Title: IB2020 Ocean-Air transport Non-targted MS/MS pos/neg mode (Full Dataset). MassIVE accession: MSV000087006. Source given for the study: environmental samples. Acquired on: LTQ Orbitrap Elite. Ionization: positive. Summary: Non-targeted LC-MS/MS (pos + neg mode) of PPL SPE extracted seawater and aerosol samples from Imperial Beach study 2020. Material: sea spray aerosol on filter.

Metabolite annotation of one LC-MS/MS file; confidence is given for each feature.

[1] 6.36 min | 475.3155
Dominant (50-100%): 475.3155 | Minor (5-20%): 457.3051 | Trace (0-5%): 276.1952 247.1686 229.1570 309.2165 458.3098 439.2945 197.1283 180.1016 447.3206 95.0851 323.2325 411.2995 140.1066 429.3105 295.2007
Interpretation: The ion is C27H43N2O5+. Confidence 0.99.
Annotated peaks: 95.0851 = C7H11+ | 180.1016 = C10H14NO2+ | 197.1283 = C10H17N2O2+ | 247.1686 = C16H23O2+ | 276.1952 = C17H26NO2+ | 309.2165 = C17H29N2O3+ | 323.2325 = C18H31N2O3+ | 411.2995 = C26H39N2O2+ (CH2O2 + H2O lost) | 439.2945 = C27H39N2O3+ (2 H2O lost) | 447.3206 = C26H43N2O4+ (CO lost) | 457.3051 = C27H41N2O4+ (H2O lost) | 475.3155 = C27H43N2O5+ (precursor)

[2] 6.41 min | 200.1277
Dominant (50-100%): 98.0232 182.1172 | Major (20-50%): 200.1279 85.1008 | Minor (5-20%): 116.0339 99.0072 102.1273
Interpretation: Ion C10H18NO3+, likely [M+H]+ of C10H17NO3; structure open. Confidence 0.98.
Ranked candidates for C10H17NO3 [M+H]+: 4-(hexylamino)-4-oxobut-2-enoic acid, CCCCCCNC(=O)C=CC(=O)O (0.13) | 4-(2-ethylbutylamino)-4-oxobut-2-enoic acid, CCC(CC)CNC(=O)C=CC(=O)O (0.03) | other (0.84)
Annotated peaks: 85.1008 = C6H13+ | 98.0232 = C4H4NO2+ | 99.0072 = C4H3O3+ | 102.1273 = C6H16N+ (C4H2O3 lost) | 116.0339 = C4H6NO3+ (C6H12 lost) | 182.1172 = C10H16NO2+ (H2O lost) | 200.1279 = C10H18NO3+ (precursor)

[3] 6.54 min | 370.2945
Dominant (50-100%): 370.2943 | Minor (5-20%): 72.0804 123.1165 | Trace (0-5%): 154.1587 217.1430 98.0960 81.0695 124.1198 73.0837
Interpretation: Tentative: Methyl 1,2,2,6,6-pentamethyl-4-piperidinyl sebacate (C21H39NO4, [M+H]+), COC(=O)CCCCCCCCC(=O)OC1CC(C)(C)N(C)C(C)(C)C1, or a close isomer.
Annotated peaks: 72.0804 = C4H10N+ | 81.0695 = C6H9+ | 98.0960 = C6H12N+ | 123.1165 = C9H15+ | 154.1587 = C10H20N+ | 370.2943 = C21H40NO4+ (precursor)

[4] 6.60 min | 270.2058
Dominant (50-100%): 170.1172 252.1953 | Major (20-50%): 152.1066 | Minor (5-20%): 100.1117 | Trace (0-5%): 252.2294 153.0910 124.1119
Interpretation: Ion C15H28NO3+, likely [M+H]+ of C15H27NO3; structure open. Confidence 0.97.
Annotated peaks: 100.1117 = C6H14N+ | 152.1066 = C9H14NO+ | 170.1172 = C9H16NO2+ | 252.1953 = C15H26NO2+ (H2O lost)

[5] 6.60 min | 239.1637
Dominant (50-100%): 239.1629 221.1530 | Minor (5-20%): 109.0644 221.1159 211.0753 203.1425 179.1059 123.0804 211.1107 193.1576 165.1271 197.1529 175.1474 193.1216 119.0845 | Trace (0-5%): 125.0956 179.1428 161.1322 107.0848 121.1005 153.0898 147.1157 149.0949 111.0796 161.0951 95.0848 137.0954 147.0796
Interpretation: Ion C14H23O3+, likely [M+H]+ of C14H22O3; structure open. Confidence 0.78.
Annotated peaks: 95.0848 = C7H11+ | 107.0848 = C8H11+ | 109.0644 = C7H9O+ | 111.0796 = C7H11O+ | 119.0845 = C9H11+ | 121.1005 = C9H13+ | 123.0804 = C8H11O+ | 125.0956 = C8H13O+ | 137.0954 = C9H13O+ | 147.1157 = C11H15+ (C3H8O3 lost) | 149.0949 = C10H13O+ (C4H10O2 lost) | 153.0898 = C9H13O2+ (C5H10O lost) | 161.0951 = C11H13O+ (C3H10O2 lost) | 161.1322 = C12H17+ (C2H6O3 lost) | 165.1271 = C11H17O+ (C3H6O2 lost) | 175.1474 = C13H19+ (CH2O2 + H2O lost) | 179.1059 = C11H15O2+ (C3H8O lost) | 179.1428 = C12H19O+ (C2H4O2 lost) | 193.1216 = C12H17O2+ (C2H6O lost) | 193.1576 = C13H21O+ (CH2O2 lost) | 197.1529 = C12H21O2+ (C2H2O lost) | 203.1425 = C14H19O+ (2 H2O lost) | 221.1530 = C14H21O2+ (H2O lost) | 239.1629 = C14H23O3+ (precursor)

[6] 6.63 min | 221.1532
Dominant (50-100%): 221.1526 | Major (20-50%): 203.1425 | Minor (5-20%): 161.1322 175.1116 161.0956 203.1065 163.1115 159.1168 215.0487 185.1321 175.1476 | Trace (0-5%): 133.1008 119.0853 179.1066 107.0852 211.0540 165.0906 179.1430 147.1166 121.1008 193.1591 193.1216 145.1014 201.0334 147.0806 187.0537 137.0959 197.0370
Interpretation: The ion is C14H21O2+. Confidence 1.00. May be an in-source fragment of 5.
Annotated peaks: 107.0852 = C8H11+ | 119.0853 = C9H11+ | 121.1008 = C9H13+ | 133.1008 = C10H13+ (C4H8O2 lost) | 137.0959 = C9H13O+ (C5H8O lost) | 145.1014 = C11H13+ (C3H8O2 lost) | 147.0806 = C10H11O+ (C4H10O lost) | 147.1166 = C11H15+ (C3H6O2 lost) | 159.1168 = C12H15+ (C2H6O2 lost) | 161.0956 = C11H13O+ (C3H8O lost) | 161.1322 = C12H17+ (C2H4O2 lost) | 163.1115 = C11H15O+ (C3H6O lost) | 165.0906 = C10H13O2+ (C4H8 lost) | 175.1116 = C12H15O+ (C2H6O lost) | 175.1476 = C13H19+ (CH2O2 lost) | 179.1066 = C11H15O2+ (C3H6 lost) | 179.1430 = C12H19O+ (C2H2O lost) | 185.1321 = C14H17+ (2 H2O lost) | 193.1216 = C12H17O2+ (C2H4 lost) | 193.1591 = C13H21O+ (CO lost) | 203.1425 = C14H19O+ (H2O lost) | 221.1526 = C14H21O2+ (precursor)

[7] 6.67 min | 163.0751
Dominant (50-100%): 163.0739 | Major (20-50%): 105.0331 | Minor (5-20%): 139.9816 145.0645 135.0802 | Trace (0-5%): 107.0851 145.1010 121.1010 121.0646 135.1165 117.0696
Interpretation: The ion is C10H11O2+. Confidence 1.00.
Annotated peaks: 105.0331 = C7H5O+ (C3H6O lost) | 107.0851 = C8H11+ (C2O2 lost) | 117.0696 = C9H9+ (CH2O2 lost) | 121.0646 = C8H9O+ (C2H2O lost) | 135.0802 = C9H11O+ (CO lost) | 145.0645 = C10H9O+ (H2O lost) | 163.0739 = C10H11O2+ (precursor)

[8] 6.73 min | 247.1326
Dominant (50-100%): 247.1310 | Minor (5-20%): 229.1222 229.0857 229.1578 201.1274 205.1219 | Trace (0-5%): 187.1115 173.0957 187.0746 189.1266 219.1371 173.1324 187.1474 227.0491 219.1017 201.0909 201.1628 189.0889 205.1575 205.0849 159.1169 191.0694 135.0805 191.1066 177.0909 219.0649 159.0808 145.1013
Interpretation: The ion is C15H19O3+. Confidence 1.00.
Annotated peaks: 135.0805 = C9H11O+ | 145.1013 = C11H13+ | 159.0808 = C11H11O+ (C4H8O2 lost) | 159.1169 = C12H15+ (C3H4O3 lost) | 173.0957 = C12H13O+ (C3H6O2 lost) | 173.1324 = C13H17+ (C2H2O3 lost) | 177.0909 = C11H13O2+ (C4H6O lost) | 187.0746 = C12H11O2+ (C3H8O lost) | 187.1115 = C13H15O+ (C2H4O2 lost) | 189.1266 = C13H17O+ (C2H2O2 lost) | 191.0694 = C11H11O3+ (C4H8 lost) | 191.1066 = C12H15O2+ (C3H4O lost) | 201.0909 = C13H13O2+ (C2H6O lost) | 201.1274 = C14H17O+ (CH2O2 lost) | 205.0849 = C12H13O3+ (C3H6 lost) | 205.1219 = C13H17O2+ (C2H2O lost) | 219.1017 = C13H15O3+ (C2H4 lost) | 219.1371 = C14H19O2+ (CO lost) | 229.1222 = C15H17O2+ (H2O lost) | 247.1310 = C15H19O3+ (precursor)

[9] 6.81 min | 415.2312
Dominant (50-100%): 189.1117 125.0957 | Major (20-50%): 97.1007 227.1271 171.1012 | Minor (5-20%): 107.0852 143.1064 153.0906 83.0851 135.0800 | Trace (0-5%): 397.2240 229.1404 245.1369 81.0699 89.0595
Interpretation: The ion is C21H35O8+. Confidence 0.96.
Annotated peaks: 83.0851 = C6H11+ | 97.1007 = C7H13+ | 107.0852 = C8H11+ | 125.0957 = C8H13O+ | 135.0800 = C9H11O+ | 143.1064 = C8H15O2+ | 153.0906 = C9H13O2+ | 171.1012 = C9H15O3+ | 189.1117 = C9H17O4+ | 227.1271 = C12H19O4+

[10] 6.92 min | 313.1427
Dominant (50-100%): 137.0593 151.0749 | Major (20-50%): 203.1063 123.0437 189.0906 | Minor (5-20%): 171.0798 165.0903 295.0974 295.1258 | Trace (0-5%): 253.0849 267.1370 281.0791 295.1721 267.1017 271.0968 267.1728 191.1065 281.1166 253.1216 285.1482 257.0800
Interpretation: The ion is C19H21O4+. Confidence 1.00.
Annotated peaks: 123.0437 = C7H7O2+ | 137.0593 = C8H9O2+ | 151.0749 = C9H11O2+ | 165.0903 = C10H13O2+ | 171.0798 = C12H11O+ | 189.0906 = C12H13O2+ | 203.1063 = C13H15O2+

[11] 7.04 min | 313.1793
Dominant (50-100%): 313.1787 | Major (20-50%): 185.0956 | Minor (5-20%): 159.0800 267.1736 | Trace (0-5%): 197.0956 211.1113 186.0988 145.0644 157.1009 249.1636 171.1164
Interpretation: The ion is C20H25O3+. Likely class: Prenol lipids. Confidence 1.00.
Annotated peaks: 159.0800 = C11H11O+ | 185.0956 = C13H13O+ | 197.0956 = C14H13O+ | 211.1113 = C15H15O+ | 267.1736 = C19H23O+ (CH2O2 lost) | 313.1787 = C20H25O3+ (precursor)

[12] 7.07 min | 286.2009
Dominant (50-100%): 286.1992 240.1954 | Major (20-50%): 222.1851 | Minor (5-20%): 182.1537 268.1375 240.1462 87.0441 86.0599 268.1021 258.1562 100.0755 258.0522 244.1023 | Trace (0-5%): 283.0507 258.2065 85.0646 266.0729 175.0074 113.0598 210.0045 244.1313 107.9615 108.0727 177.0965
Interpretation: The ion is C15H28NO4+. Likely class: Carboxylic acids and derivatives. Confidence 0.99.
Annotated peaks: 86.0599 = C4H8NO+ | 87.0441 = C4H7O2+ | 100.0755 = C5H10NO+ | 182.1537 = C11H20NO+ | 222.1851 = C14H24NO+ (CH2O2 + H2O lost) | 240.1954 = C14H26NO2+ (CH2O2 lost) | 286.1992 = C15H28NO4+ (precursor)

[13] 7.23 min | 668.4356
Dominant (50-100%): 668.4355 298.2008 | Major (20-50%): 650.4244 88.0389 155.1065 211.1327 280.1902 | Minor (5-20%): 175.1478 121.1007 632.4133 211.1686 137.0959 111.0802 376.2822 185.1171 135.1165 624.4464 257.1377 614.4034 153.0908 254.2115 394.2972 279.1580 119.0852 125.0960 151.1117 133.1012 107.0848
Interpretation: The ion is C36H62NO10+. Confidence 0.93.
Annotated peaks: 88.0389 = C3H6NO2+ | 107.0848 = C8H11+ | 111.0802 = C7H11O+ | 119.0852 = C9H11+ | 121.1007 = C9H13+ | 125.0960 = C8H13O+ | 133.1012 = C10H13+ | 135.1165 = C10H15+ | 137.0959 = C9H13O+ | 151.1117 = C10H15O+ | 153.0908 = C9H13O2+ | 155.1065 = C9H15O2+ | 175.1478 = C13H19+ | 185.1171 = C10H17O3+ | 211.1327 = C12H19O3+ | 211.1686 = C13H23O2+ | 254.2115 = C15H28NO2+ | 257.1377 = C13H21O5+ | 279.1580 = C16H23O4+ | 280.1902 = C16H26NO3+ | 298.2008 = C16H28NO4+ | 614.4034 = C36H56NO7+ (3 H2O lost) | 624.4464 = C35H62NO8+ (CO2 lost) | 632.4133 = C36H58NO8+ (2 H2O lost) | 650.4244 = C36H60NO9+ (H2O lost) | 668.4355 = C36H62NO10+ (precursor)

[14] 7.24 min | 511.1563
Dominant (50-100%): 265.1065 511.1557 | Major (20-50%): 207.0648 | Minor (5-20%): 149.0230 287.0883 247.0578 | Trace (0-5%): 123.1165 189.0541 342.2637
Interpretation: Ion C25H28NaO10+, likely [M+Na]+ of C25H28O10; structure open. Confidence 0.96.
Ranked candidates for C25H28O10 [M+Na]+: CC(O)COC(=O)c1ccc(C(=O)OCC(C)OC(=O)c2ccc(C(=O)OCC(C)O)cc2)cc1 (0.25) | CC(O)COC(=O)c1ccccc1C(=O)OCC(C)OC(=O)c1ccccc1C(=O)OCC(C)O (in silico) (0.06) | other (0.69)
Annotated peaks: 149.0230 = C8H5O3+ | 207.0648 = C11H11O4+ | 247.0578 = C11H12NaO5+ | 265.1065 = C14H17O5+ | 287.0883 = C14H16NaO5+ | 511.1557 = C25H28NaO10+ (precursor)

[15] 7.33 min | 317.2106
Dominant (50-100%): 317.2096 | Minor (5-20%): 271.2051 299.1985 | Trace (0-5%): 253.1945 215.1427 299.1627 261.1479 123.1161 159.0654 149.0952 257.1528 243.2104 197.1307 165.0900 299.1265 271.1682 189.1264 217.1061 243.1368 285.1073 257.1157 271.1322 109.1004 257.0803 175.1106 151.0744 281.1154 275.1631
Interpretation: Ion C20H29O3+, likely [M+H]+ of C20H28O3; structure open. Likely class: Prenol lipids. Confidence 0.94.
Ranked candidates for C20H28O3 [M+H]+: 7-oxo-13-epi-pimara-8,15-dien-18-oic acid, C=CC1(C)CCC2=C(C1)C(=O)CC1C(C)(C(=O)O)CCCC21C (0.06) | C=CC1(C)CCC2=C(CCC3C(C)(C(=O)O)CCCC23C)C1=O (0.06) | C=CC1(C)CC2CCC3C(C)(C(=O)O)CCCC3(C)C2=CC1=O (0.03) | other (0.85)
Annotated peaks: 109.1004 = C8H13+ | 123.1161 = C9H15+ | 149.0952 = C10H13O+ | 151.0744 = C9H11O2+ | 165.0900 = C10H13O2+ | 175.1106 = C12H15O+ | 189.1264 = C13H17O+ | 215.1427 = C15H19O+ | 243.1368 = C16H19O2+ (C4H10O lost) | 243.2104 = C18H27+ (C2H2O3 lost) | 253.1945 = C19H25+ (CH2O2 + H2O lost) | 257.1528 = C17H21O2+ (C3H8O lost) | 261.1479 = C16H21O3+ (C4H8 lost) | 271.1682 = C18H23O2+ (C2H6O lost) | 271.2051 = C19H27O+ (CH2O2 lost) | 275.1631 = C17H23O3+ (C3H6 lost) | 317.2096 = C20H29O3+ (precursor)

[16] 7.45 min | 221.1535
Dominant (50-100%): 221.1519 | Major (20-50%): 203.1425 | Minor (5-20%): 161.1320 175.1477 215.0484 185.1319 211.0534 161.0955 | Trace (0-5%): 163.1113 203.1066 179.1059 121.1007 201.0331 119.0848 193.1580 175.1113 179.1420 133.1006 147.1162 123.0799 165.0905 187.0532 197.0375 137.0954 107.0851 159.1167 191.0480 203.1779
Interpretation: The ion is C14H21O2+. Confidence 1.00.
Annotated peaks: 107.0851 = C8H11+ | 119.0848 = C9H11+ | 121.1007 = C9H13+ | 123.0799 = C8H11O+ (C6H10O lost) | 133.1006 = C10H13+ (C4H8O2 lost) | 137.0954 = C9H13O+ (C5H8O lost) | 147.1162 = C11H15+ (C3H6O2 lost) | 159.1167 = C12H15+ (C2H6O2 lost) | 161.0955 = C11H13O+ (C3H8O lost) | 161.1320 = C12H17+ (C2H4O2 lost) | 163.1113 = C11H15O+ (C3H6O lost) | 165.0905 = C10H13O2+ (C4H8 lost) | 175.1113 = C12H15O+ (C2H6O lost) | 175.1477 = C13H19+ (CH2O2 lost) | 179.1059 = C11H15O2+ (C3H6 lost) | 179.1420 = C12H19O+ (C2H2O lost) | 185.1319 = C14H17+ (2 H2O lost) | 193.1580 = C13H21O+ (CO lost) | 203.1425 = C14H19O+ (H2O lost) | 221.1519 = C14H21O2+ (precursor)

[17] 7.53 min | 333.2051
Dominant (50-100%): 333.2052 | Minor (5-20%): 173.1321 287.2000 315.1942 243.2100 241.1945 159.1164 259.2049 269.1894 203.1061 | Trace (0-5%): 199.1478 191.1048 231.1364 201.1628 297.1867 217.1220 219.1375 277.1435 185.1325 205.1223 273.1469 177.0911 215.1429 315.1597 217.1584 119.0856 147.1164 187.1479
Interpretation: The ion is C20H29O4+. Confidence 1.00.
Annotated peaks: 119.0856 = C9H11+ | 147.1164 = C11H15+ | 159.1164 = C12H15+ | 173.1321 = C13H17+ | 177.0911 = C11H13O2+ | 185.1325 = C14H17+ | 187.1479 = C14H19+ | 199.1478 = C15H19+ | 201.1628 = C15H21+ | 203.1061 = C13H15O2+ | 205.1223 = C13H17O2+ | 215.1429 = C15H19O+ | 217.1220 = C14H17O2+ | 217.1584 = C15H21O+ | 219.1375 = C14H19O2+ | 231.1364 = C15H19O2+ | 241.1945 = C18H25+ (C2H4O4 lost) | 243.2100 = C18H27+ (C2H2O4 lost) | 259.2049 = C18H27O+ (C2H2O3 lost) | 269.1894 = C19H25O+ (CH2O2 + H2O lost) | 273.1469 = C17H21O3+ (C3H8O lost) | 277.1435 = C16H21O4+ (C4H8 lost) | 287.2000 = C19H27O2+ (CH2O2 lost) | 315.1942 = C20H27O3+ (H2O lost) | 333.2052 = C20H29O4+ (precursor)

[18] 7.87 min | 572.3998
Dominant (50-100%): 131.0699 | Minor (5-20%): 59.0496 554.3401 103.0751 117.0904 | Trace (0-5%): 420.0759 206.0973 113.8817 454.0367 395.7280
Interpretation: Ion C27H58NO11+, likely [M+NH4]+ of C27H54O11; structure open. Confidence 0.96.
Ranked candidates for C27H54O11 [M+NH4]+: CC(O)COC(C)COC(C)COC(C)COC(C)COC(C)COC(C)COC(C)COC(C)C(=O)O (in silico) (0.10) | CC(O)COC(C)COC(C)COC(C)C(=O)OC(C)COC(C)COC(C)COC(C)COC(C)CO (0.08) | CC(O)COC(C)COC(C)COC(C)COC(C)COC(C)COC(C)COC(C)COCCC(=O)O (0.07) | other (0.75)
Annotated peaks: 59.0496 = C3H7O+ | 103.0751 = C5H11O2+ | 117.0904 = C6H13O2+ | 131.0699 = C6H11O3+

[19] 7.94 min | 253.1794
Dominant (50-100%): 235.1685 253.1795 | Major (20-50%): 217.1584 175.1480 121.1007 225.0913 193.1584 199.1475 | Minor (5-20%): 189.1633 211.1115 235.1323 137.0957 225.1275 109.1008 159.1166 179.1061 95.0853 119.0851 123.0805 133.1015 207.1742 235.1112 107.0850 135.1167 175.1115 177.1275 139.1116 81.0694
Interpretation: Ion C15H25O3+, likely [M+H]+ of C15H24O3; structure open. Confidence 0.91.
Annotated peaks: 81.0694 = C6H9+ | 95.0853 = C7H11+ | 107.0850 = C8H11+ | 109.1008 = C8H13+ | 119.0851 = C9H11+ | 121.1007 = C9H13+ | 123.0805 = C8H11O+ | 133.1015 = C10H13+ | 135.1167 = C10H15+ | 137.0957 = C9H13O+ | 139.1116 = C9H15O+ | 159.1166 = C12H15+ (C3H10O3 lost) | 175.1115 = C12H15O+ (C3H10O2 lost) | 175.1480 = C13H19+ (C2H6O3 lost) | 177.1275 = C12H17O+ (C3H8O2 lost) | 179.1061 = C11H15O2+ (C4H10O lost) | 189.1633 = C14H21+ (CH2O2 + H2O lost) | 193.1584 = C13H21O+ (C2H4O2 lost) | 199.1475 = C15H19+ (3 H2O lost) | 207.1742 = C14H23O+ (CH2O2 lost) | 217.1584 = C15H21O+ (2 H2O lost) | 235.1685 = C15H23O2+ (H2O lost) | 253.1795 = C15H25O3+ (precursor)

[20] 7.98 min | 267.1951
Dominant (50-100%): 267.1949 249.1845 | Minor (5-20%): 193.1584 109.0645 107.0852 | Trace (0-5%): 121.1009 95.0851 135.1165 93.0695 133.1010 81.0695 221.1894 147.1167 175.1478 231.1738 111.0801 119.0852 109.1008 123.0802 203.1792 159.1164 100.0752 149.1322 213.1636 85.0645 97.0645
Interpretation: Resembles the [M+H]+ spectrum of FA 18:2;O (m/z 297.2424); the precursor differs by -C2H6. Ion C16H27O3+, neutral C16H26O3. The scaffold is a hypothesis.
Annotated peaks: 81.0695 = C6H9+ | 93.0695 = C7H9+ | 95.0851 = C7H11+ | 97.0645 = C6H9O+ | 107.0852 = C8H11+ | 109.0645 = C7H9O+ | 109.1008 = C8H13+ | 111.0801 = C7H11O+ | 119.0852 = C9H11+ | 121.1009 = C9H13+ | 123.0802 = C8H11O+ | 133.1010 = C10H13+ | 135.1165 = C10H15+ | 147.1167 = C11H15+ | 149.1322 = C11H17+ | 175.1478 = C13H19+ (C3H8O3 lost) | 203.1792 = C15H23+ (CH2O2 + H2O lost) | 213.1636 = C16H21+ (3 H2O lost) | 221.1894 = C15H25O+ (CH2O2 lost) | 231.1738 = C16H23O+ (2 H2O lost) | 249.1845 = C16H25O2+ (H2O lost) | 267.1949 = C16H27O3+ (precursor)

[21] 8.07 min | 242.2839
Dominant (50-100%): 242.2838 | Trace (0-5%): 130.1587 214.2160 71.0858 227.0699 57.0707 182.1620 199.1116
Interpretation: The ion is C16H36N+. Likely class: Organonitrogen compounds. Confidence 1.00.
Annotated peaks: 57.0707 = C4H9+ | 71.0858 = C5H11+ | 130.1587 = C8H20N+ | 242.2838 = C16H36N+ (precursor)

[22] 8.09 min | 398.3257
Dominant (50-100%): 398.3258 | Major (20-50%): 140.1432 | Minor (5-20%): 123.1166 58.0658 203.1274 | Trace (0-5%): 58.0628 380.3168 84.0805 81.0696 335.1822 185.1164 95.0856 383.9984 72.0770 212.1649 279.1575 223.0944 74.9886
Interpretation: The ion is C23H44NO4+. Confidence 1.00.
Annotated peaks: 58.0658 = C3H8N+ | 81.0696 = C6H9+ | 84.0805 = C5H10N+ | 123.1166 = C9H15+ | 140.1432 = C9H18N+ | 203.1274 = C10H19O4+ | 398.3258 = C23H44NO4+ (precursor)
